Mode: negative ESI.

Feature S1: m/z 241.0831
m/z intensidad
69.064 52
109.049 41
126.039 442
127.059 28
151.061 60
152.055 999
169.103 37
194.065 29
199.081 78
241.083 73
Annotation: Not annotated.

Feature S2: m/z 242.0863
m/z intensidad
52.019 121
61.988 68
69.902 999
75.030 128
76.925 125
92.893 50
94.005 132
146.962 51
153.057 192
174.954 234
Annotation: Unassigned.

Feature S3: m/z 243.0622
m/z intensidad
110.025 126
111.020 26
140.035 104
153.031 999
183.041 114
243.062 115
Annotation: Pseudouridine, C9H12N2O6, [M-H]-, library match (level 2). SMILES OCC1OC(c2cnc(O)nc2O)C(O)C1O A positional isomer or stereoisomer could give the same spectrum. Belongs to Nucleosides, nucleotides, and analogues > Nucleoside and nucleotide analogues. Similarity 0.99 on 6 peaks.

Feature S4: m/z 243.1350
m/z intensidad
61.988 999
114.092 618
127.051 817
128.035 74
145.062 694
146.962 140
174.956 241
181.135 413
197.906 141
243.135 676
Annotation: The ion is C11H19N2O4-. Likely class: Carboxylic acids and derivatives.

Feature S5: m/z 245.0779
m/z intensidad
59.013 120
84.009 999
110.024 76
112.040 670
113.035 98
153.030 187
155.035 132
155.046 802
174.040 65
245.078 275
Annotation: C9H14N2O6, [M-H]-: 5,6-Dihydrouridine or an isomer (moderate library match). O=C1CCN(C2OC(CO)C(O)C2O)C(=O)N1. Compound class: Organooxygen compounds. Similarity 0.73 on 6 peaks.

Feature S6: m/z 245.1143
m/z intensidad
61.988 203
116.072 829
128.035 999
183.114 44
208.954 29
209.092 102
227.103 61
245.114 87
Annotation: The ion is C10H17N2O5-. Likely class: Carboxylic acids and derivatives.

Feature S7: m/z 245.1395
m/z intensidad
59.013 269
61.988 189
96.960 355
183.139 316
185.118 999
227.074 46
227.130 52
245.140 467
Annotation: The ion is C12H21O5-. Likely class: Hydroxy acids and derivatives.

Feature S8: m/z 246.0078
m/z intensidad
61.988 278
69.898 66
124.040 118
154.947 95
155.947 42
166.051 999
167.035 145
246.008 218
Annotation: Assigned ions: 167.035 C8H7O4-, 166.051 C8H8NO3-, 124.040 C6H6NO2-. The ion is C8H8NO6S-.
